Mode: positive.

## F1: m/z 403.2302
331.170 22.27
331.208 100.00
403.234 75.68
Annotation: Unknown. It comes off at 337 s.

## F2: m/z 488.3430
59.050 10.38 (C3H7O+)
74.097 25.44
87.044 8.52 (C4H7O2+)
89.060 100.00 (C4H9O2+)
94.020 4.22
133.086 61.08 (C6H13O3+)
218.144 17.81
218.171 10.49
303.336 8.90
Annotation: The ion is C22H50NO10+. Likely class: Organooxygen compounds. It comes off at 296 s.

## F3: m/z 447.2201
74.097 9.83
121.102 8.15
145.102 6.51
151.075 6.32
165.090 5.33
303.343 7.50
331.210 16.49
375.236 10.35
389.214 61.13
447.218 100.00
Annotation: Unknown. It comes off at 341 s.

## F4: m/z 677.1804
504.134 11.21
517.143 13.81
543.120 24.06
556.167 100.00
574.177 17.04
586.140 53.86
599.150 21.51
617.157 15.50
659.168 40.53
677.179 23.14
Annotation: Unassigned. It comes off at 403 s.

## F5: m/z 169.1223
55.055 89.11 (C4H7+)
73.029 11.66 (C3H5O2+ (loss of C7H12))
81.070 33.20 (C6H9+ (loss of C4H8O2))
83.086 35.45 (C6H11+ (loss of C4H6O2))
87.045 16.83 (C4H7O2+ (loss of C6H10))
97.102 12.40 (C7H13+ (loss of C3H4O2))
99.044 100.00 (C5H7O2+ (loss of C5H10))
107.086 12.51 (C8H11+ (loss of C2H6O2))
125.096 10.77 (C8H13O+ (loss of C2H4O))
169.122 62.40 (C10H17O2+ precursor)
Annotation: The ion is C10H17O2+. It comes off at 334 s.

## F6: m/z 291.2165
57.034 100.00 (C3H5O+)
59.050 24.07 (C3H7O+)
81.071 8.10 (C6H9+)
119.086 6.82 (C9H11+)
171.117 6.40
185.134 6.32
227.144 7.43
231.140 6.18
245.154 10.49
273.149 8.73
Annotation: Likely formula C15H30O5 ([M+H]+, ion C15H31O5+). It comes off at 391 s.
Ranked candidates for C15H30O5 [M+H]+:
  C=CCOCC(C)OCC(C)OCC(C)OCC(C)O 32%
  not listed 68%

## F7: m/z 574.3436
59.050 23.34 (C3H7O+)
74.097 10.21
87.044 12.49 (C4H7O2+)
89.060 18.46 (C4H9O2+)
101.096 5.92 (C6H13O+)
103.039 100.00 (C4H7O3+)
113.060 6.16 (C6H9O2+)
115.039 20.67 (C5H7O3+)
133.086 9.45 (C6H13O3+)
163.096 5.44 (C7H15O4+)
Annotation: Likely formula C25H48O13 ([M+NH4]+, ion C25H52NO13+). It comes off at 378 s.

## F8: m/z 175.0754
55.019 18.51 (C3H3O+)
59.050 29.13 (C3H7O+)
91.055 22.90 (C7H7+ (loss of C4H4O2))
103.076 10.40
105.070 66.75 (C8H9+ (loss of C3H2O2))
117.070 7.56 (C9H9+ (loss of C2H2O2))
119.086 100.00 (C9H11+ (loss of C2O2))
133.065 46.24 (C9H9O+ (loss of C2H2O))
147.080 31.79 (C10H11O+ (loss of CO))
175.074 25.81 (C11H11O2+ precursor)
Annotation: The ion is C11H11O2+. It comes off at 287 s.

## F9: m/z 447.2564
74.097 6.10
105.070 5.44 (C8H9+)
107.086 4.94 (C8H11+)
121.026 4.19
147.081 5.62 (C10H11O+)
187.111 5.70 (C13H15O+)
220.893 12.74
375.237 35.60 (C19H35O7+ (loss of CH5NaO2))
389.252 24.78 (C18H38NaO7+ (loss of C2H2O2))
447.259 100.00 (C20H40NaO9+ precursor)
Annotation: Likely formula C20H40O9 ([M+Na]+, ion C20H40NaO9+). Likely class: Carboxylic acids and derivatives. It comes off at 350 s.
Ranked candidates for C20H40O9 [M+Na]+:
  CCC(C)COCCOCCOCCOCCOCCOCCOCCC(=O)O 30%
  CCCCCCOCCOCCOCCOCCOCCOCCOCC(=O)O 15%
  CCCCCOCCOCCOCCOCCOCCOCCOCCC(=O)O 7%
  not listed 48%

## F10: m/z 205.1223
91.055 7.94 (C7H7+)
105.070 8.05 (C8H9+)
107.049 48.54 (C7H7O+ (loss of C6H10O))
117.070 27.03 (C9H9+ (loss of C4H8O2))
119.086 16.52 (C9H11+ (loss of C4H6O2))
131.086 10.18 (C10H11+ (loss of C3H6O2))
159.117 68.75 (C12H15+ (loss of CH2O2))
163.075 100.00 (C10H11O2+ (loss of C3H6))
177.091 11.38 (C11H13O2+ (loss of C2H4))
205.122 14.95 (C13H17O2+ precursor)
Annotation: The ion is C13H17O2+. Likely class: Phenylpropanoic acids. It comes off at 328 s.

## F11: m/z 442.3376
57.034 8.72 (C3H5O+)
59.050 100.00 (C3H7O+)
74.097 34.38
115.075 4.18 (C6H11O2+)
117.091 20.63 (C6H13O2+)
217.956 21.86
Annotation: The ion is C21H48NO8+. Likely class: Organooxygen compounds. It comes off at 383 s.

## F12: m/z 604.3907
59.050 14.21 (C3H7O+)
74.097 16.50
87.045 11.84 (C4H7O2+)
89.060 17.41 (C4H9O2+)
99.044 12.29 (C5H7O2+)
103.039 100.00 (C4H7O3+)
131.071 6.58 (C6H11O3+)
147.066 7.94 (C6H11O4+)
198.879 4.08
Annotation: Likely formula C27H54O13 ([M+NH4]+, ion C27H58NO13+). Likely class: Carboxylic acids and derivatives. It comes off at 353 s.
Ranked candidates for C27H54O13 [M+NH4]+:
  COCCOCCOCCOCCOCCOCCOCCOCCOCCOCCOCC(=O)OC(C)(C)C 48%
  CCCCCOCCOCCOCCOCCOCCOCCOCCOCCOCCOCCOCC(=O)O 13%
  CCC(C)COCCOCCOCCOCCOCCOCCOCCOCCOCCOCCOCC(=O)O 7%
  CCCCOCCOCCOCCOCCOCCOCCOCCOCCOCCOCCOCC(=O)OC 3%
  not listed 29%

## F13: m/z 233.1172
59.050 16.64 (C3H7O+)
105.070 15.41 (C8H9+)
119.086 16.52 (C9H11+)
145.101 33.54 (C11H13+ (loss of C3H4O3))
159.117 100.00 (C12H15+ (loss of C2H2O3))
173.097 24.74 (C12H13O+ (loss of C2H4O2))
187.111 44.21 (C13H15O+ (loss of CH2O2))
205.122 21.73 (C13H17O2+ (loss of CO))
215.106 20.98 (C14H15O2+ (loss of H2O))
233.119 17.82 (C14H17O3+ precursor)
Annotation: The ion is C14H17O3+. It comes off at 272 s.

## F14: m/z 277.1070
69.071 6.62 (C5H9+)
135.081 9.00 (C9H11O+)
145.102 6.57 (C11H13+)
159.044 7.42 (C10H7O2+)
177.054 14.94 (C10H9O3+)
207.065 100.00 (C11H11O4+ (loss of C4H6O))
217.072 11.22
217.098 14.82
259.131 6.92
277.110 7.69 (C15H17O5+ precursor)
Annotation: The ion is C15H17O5+. Likely class: Isocoumarans. It comes off at 396 s.

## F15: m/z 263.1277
107.086 13.17 (C8H11+)
131.085 15.12 (C10H11+)
161.060 17.83 (C10H9O2+)
175.112 14.07 (C12H15O+ (loss of C3H4O3))
189.090 17.09 (C12H13O2+ (loss of C3H6O2))
189.127 15.44 (C13H17O+ (loss of C2H2O3))
203.107 100.00 (C13H15O2+ (loss of C2H4O2))
217.122 36.99 (C14H17O2+ (loss of CH2O2))
245.116 16.26
263.128 23.86 (C15H19O4+ precursor)
Annotation: The ion is C15H19O4+. It comes off at 323 s.

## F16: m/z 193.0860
91.055 10.24 (C7H7+)
105.070 26.42 (C8H9+ (loss of C3H4O3))
119.085 28.03 (C9H11+ (loss of C2H2O3))
133.065 11.38 (C9H9O+ (loss of C2H4O2))
133.101 26.71
147.080 20.57 (C10H11O+ (loss of CH2O2))
147.117 25.71
151.076 14.21 (C9H11O2+ (loss of C2H2O))
175.075 18.87 (C11H11O2+ (loss of H2O))
193.086 100.00 (C11H13O3+ precursor)
Annotation: The ion is C11H13O3+. It comes off at 289 s.

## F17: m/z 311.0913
121.029 11.52 (C7H5O2+)
147.044 24.78 (C9H7O2+)
218.929 20.51
223.075 88.43 (C15H11O2+ (loss of C3H4O3))
225.091 12.94 (C15H13O2+ (loss of C3H2O3))
237.091 31.57 (C16H13O2+ (loss of C2H2O3))
251.043 7.79
251.070 100.00 (C16H11O3+ (loss of C2H4O2))
265.087 12.43 (C17H13O3+ (loss of CH2O2))
265.122 8.70
Annotation: Likely formula C18H14O5 ([M+H]+, ion C18H15O5+). It comes off at 294 s.

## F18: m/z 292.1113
56.050 7.70 (C3H6N+)
61.011 12.90 (C2H5S+)
102.038 33.59 (C4H8NS+)
141.066 28.66 (C6H9N2O2+)
147.092 64.21 (C9H11N2+)
188.118 39.38 (C11H14N3+)
216.113 100.00 (C12H14N3O+ (loss of C2H4OS))
233.074 9.20 (C12H13N2OS+ (loss of C2H5NO))
264.116 30.52 (C13H18N3OS+ (loss of CO))
292.110 14.64 (C14H18N3O2S+ precursor)
Annotation: Likely formula C14H17N3O2S ([M+H]+, ion C14H18N3O2S+). It comes off at 277 s.

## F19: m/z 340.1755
55.055 22.19 (C4H7+)
74.097 9.06
83.086 64.21 (C6H11+)
89.060 6.71 (C4H9O2+)
126.092 100.00
212.128 5.11 (C11H18NO3+)
213.135 4.09
218.745 4.25
218.770 4.17
340.178 5.56 (C17H26NO6+ precursor)
Annotation: The ion is C17H26NO6+. This ion alone may not settle the call. It comes off at 298 s.

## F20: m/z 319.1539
89.060 100.00
99.044 15.70 (C5H7O2+)
107.086 18.75 (C8H11+)
133.086 24.94
169.122 30.64 (C10H17O2+)
171.117 16.14 (C13H15+)
227.143 16.10 (C16H19O+ (loss of C2H4O4))
255.138 16.20 (C17H19O2+ (loss of CH2O2 + H2O))
273.148 17.49 (C17H21O3+ (loss of CH2O2))
319.157 28.96 (C18H23O5+ precursor)
Annotation: Likely formula C18H22O5 ([M+H]+, ion C18H23O5+). It comes off at 333 s.

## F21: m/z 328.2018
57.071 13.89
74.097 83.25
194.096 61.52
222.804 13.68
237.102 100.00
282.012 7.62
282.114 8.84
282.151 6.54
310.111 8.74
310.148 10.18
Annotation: No confident match or formula. It comes off at 275 s.

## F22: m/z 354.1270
59.050 5.54 (C3H7O+)
74.097 5.81 (C4H12N+)
84.081 19.03 (C5H10N+)
103.039 21.01
104.043 6.16
210.037 50.05 (C13H8NS+)
221.107 40.89 (C15H13N2+)
253.079 99.80 (C15H13N2S+)
279.095 19.59 (C17H15N2S+ (loss of C2H5NO2))
354.127 100.00 (C19H20N3O2S+ precursor)
Annotation: Likely formula C19H19N3O2S ([M+H]+, ion C19H20N3O2S+). Likely class: Benzothiazepines. It comes off at 273 s.
Ranked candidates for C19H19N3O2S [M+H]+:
  O=C(O)CN1CCN(C2=Nc3ccccc3Sc3ccccc32)CC1 (in silico) 20%
  not listed 80%

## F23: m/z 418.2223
74.097 19.82 (C4H12N+)
104.873 4.07
358.201 100.00 (C21H28NO4+ (loss of C2H4O2))
365.438 4.33
400.214 26.34
418.220 26.49 (C23H32NO6+ precursor)
Annotation: The ion is C23H32NO6+. It comes off at 302 s.

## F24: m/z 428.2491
59.050 95.36 (C3H7O+)
73.029 7.83 (C3H5O2+)
74.097 41.14
89.060 6.76 (C4H9O2+)
99.045 5.34 (C5H7O2+)
103.039 12.55 (C4H7O3+)
117.055 100.00 (C5H9O3+)
117.091 4.04 (C6H13O2+)
303.322 4.80
Annotation: The ion is C18H38NO10+. It comes off at 299 s.

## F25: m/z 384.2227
59.050 100.00 (C3H7O+)
74.097 62.99
87.045 29.42 (C4H7O2+)
89.060 18.60 (C4H9O2+)
101.060 12.93 (C5H9O2+)
103.039 85.30 (C4H7O3+)
103.075 21.28 (C5H11O2+)
117.054 21.44 (C5H9O3+)
131.070 72.51 (C6H11O3+)
384.217 11.40
Annotation: The ion is C16H34NO9+. Likely class: Carboxylic acids and derivatives. It comes off at 276 s.

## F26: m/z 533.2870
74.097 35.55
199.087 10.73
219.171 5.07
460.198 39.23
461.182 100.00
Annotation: No confident match or formula. It comes off at 386 s.

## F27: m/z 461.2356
331.209 28.66 (C15H32NaO6+)
389.214 100.00 (C17H34NaO8+ (loss of C3H4O2))
403.231 8.57 (C18H36NaO8+ (loss of C2H2O2))
461.235 73.58 (C20H38NaO10+ precursor)
Annotation: Likely formula C20H38O10 ([M+Na]+, ion C20H38NaO10+). Likely class: Carboxylic acids and derivatives. It comes off at 367 s.
Ranked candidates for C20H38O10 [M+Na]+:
  CC(COC(C)COC(C)COC(C)COC(C)COC(C)C(=O)O)OCC(=O)O (in silico) 12%
  C=CCOCCOCCOCCOCCOCCOCCOCCOCCC(=O)O 7%
  not listed 81%

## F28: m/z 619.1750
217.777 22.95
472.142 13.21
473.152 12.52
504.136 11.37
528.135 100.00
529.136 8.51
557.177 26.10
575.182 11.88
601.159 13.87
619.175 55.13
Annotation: Unassigned. It comes off at 396 s.

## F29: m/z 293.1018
119.086 6.73 (C9H11+)
175.075 100.00 (C11H11O2+)
203.105 10.34
219.065 99.76 (C12H11O4+ (loss of C3H6O2))
220.176 9.39
229.157 7.67
233.081 7.11 (C13H13O4+ (loss of C2H4O2))
247.096 20.15 (C14H15O4+ (loss of CH2O2))
247.169 6.93
275.091 13.21 (C15H15O5+ (loss of H2O))
Annotation: The ion is C15H17O6+. It comes off at 371 s.

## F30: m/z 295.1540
55.055 9.41 (C4H7+)
57.071 18.98 (C4H9+)
73.065 6.32 (C4H9O+)
83.086 5.44 (C6H11+)
89.060 100.00 (C4H9O2+)
101.097 14.20 (C6H13O+)
133.086 15.72 (C6H13O3+)
145.122 5.40 (C8H17O2+)
217.121 6.82
277.143 5.23
Annotation: Likely formula C16H22O5 ([M+H]+, ion C16H23O5+). It comes off at 303 s.

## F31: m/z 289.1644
55.055 15.12 (C4H7+)
99.045 25.39 (C5H7O2+)
103.039 100.00 (C4H7O3+)
125.096 20.40 (C8H13O+)
145.101 14.43 (C11H13+)
169.122 46.26 (C10H17O2+)
183.117 16.27
197.133 15.41
229.132 20.01
243.139 15.19
Annotation: The ion is C14H25O6+. It comes off at 335 s.

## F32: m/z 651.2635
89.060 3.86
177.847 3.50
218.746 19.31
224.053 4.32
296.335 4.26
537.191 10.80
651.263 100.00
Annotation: Unknown. It comes off at 327 s.

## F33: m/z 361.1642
107.086 12.70 (C8H11+)
157.101 12.34 (C12H13+)
161.060 100.00 (C10H9O2+)
219.805 20.67
241.122 13.40 (C16H17O2+)
255.137 12.71 (C17H19O2+)
297.083 28.00
297.148 12.72 (C19H21O3+ (loss of CH2O2 + H2O))
315.158 17.19
361.165 30.52 (C20H25O6+ precursor)
Annotation: Likely formula C20H24O6 ([M+H]+, ion C20H25O6+). It comes off at 283 s.
Ranked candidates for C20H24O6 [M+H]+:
  Triptolide, CC(C)C12OC1C1OC13C1(C)CCC4=C(COC4=O)C1CC1OC13C2O 17%
  Quassinol, CC1=C(O)C2OC3(O)C(=O)CC(C)C4CC5OC(=O)C=C1C5(C)C2C43C 4%
  not listed 79%

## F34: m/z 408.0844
74.097 46.39 (C4H12N+)
219.111 4.34
258.032 22.75 (C14H9ClNO2+)
286.026 100.00 (C15H9ClNO3+)
303.325 5.50
304.037 42.02 (C15H11ClNO4+)
362.040 6.88
Annotation: Likely formula C19H18ClNO7 ([M+H]+, ion C19H19ClNO7+). Likely class: Benzene and substituted derivatives. It comes off at 324 s.
Ranked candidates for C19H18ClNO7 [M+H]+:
  CCOC(=O)c1c(COCC(=O)O)nc(C)c(C(=O)O)c1-c1ccccc1Cl 48%
  CCOC(=O)c1c(C)nc(CO)c(C(=O)OCC(=O)O)c1-c1ccccc1Cl (in silico) 3%
  not listed 49%

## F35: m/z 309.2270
55.055 5.63 (C4H7+)
57.034 6.66 (C3H5O+)
59.050 100.00 (C3H7O+)
83.086 12.54 (C6H11+)
117.091 8.76 (C6H13O2+)
126.091 22.52
166.086 6.30
291.170 6.82
Annotation: Likely formula C15H32O6 ([M+H]+, ion C15H33O6+). Likely class: Organooxygen compounds. It comes off at 273 s.
Ranked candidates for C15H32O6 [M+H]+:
  PPG (5), CC(O)COC(C)COC(C)COC(C)COC(C)CO 30%
  CC(O)COCC(C)OC(C)COCC(C)OC(C)CO 5%
  2-[2,3-bis(1-hydroxypropan-2-yloxy)hexoxy]propan-1-ol, CCCC(OC(C)CO)C(COC(C)CO)OC(C)CO 5%
  CC(O)COC(C)COCC(C)OCC(C)OCC(C)O 3%
  not listed 57%

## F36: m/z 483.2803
55.061 4.47
59.050 100.00 (C3H7O+)
73.029 13.87 (C3H5O2+)
74.097 19.13
84.115 4.64
95.086 4.76 (C7H11+)
109.023 4.72
117.055 75.59 (C5H9O3+)
159.060 5.47
168.898 4.64
Annotation: The ion is C22H43O11+. This ion alone may not settle the call. It comes off at 381 s.

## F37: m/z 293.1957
55.055 9.94 (C4H7+)
59.050 11.03 (C3H7O+)
69.070 10.18 (C5H9+)
89.060 100.00 (C4H9O2+)
101.060 77.54 (C5H9O2+)
107.086 10.44 (C8H11+)
133.086 46.88 (C6H13O3+)
159.116 13.12 (C12H15+)
169.122 22.05
247.133 10.08
Annotation: Likely formula C14H28O6 ([M+H]+, ion C14H29O6+). It comes off at 320 s.

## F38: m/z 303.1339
145.101 6.90 (C11H13+)
190.068 7.36
197.132 6.26 (C15H17+)
212.107 6.93 (C14H14NO+ (loss of C2H5NO3))
218.927 9.08
228.088 7.09
229.136 18.92
243.114 33.62 (C14H15N2O2+ (loss of C2H4O2))
257.128 100.00 (C15H17N2O2+ (loss of CH2O2))
285.123 79.39
Annotation: Likely formula C16H18N2O4 ([M+H]+, ion C16H19N2O4+). It comes off at 314 s.
Ranked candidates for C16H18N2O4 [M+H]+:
  C=CC1=C(C)C(=CC2=C(C)C(CCC(=O)O)C(=O)N2)NC1=O 8%
  C=CC1=C(C)C(=O)NC1=CC1=C(C)C(CCC(=O)O)C(=O)N1 5%
  not listed 87%

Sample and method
Source given for the study: environmental samples
Acquired on: Q Exactive HF
Preparation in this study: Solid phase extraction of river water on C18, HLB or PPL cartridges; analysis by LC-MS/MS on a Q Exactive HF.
Study design: Comparison of three solid phase extraction sorbents (C18, HLB, PPL) for extracting dissolved organic matter from river water for non-targeted LC-MS/MS. Two water types (RH2O and aH2O) were extracted with each sorbent, alongside blanks and a QC mix.
Material: river water dissolved organic matter
Extract: C18 solid phase extraction
Study: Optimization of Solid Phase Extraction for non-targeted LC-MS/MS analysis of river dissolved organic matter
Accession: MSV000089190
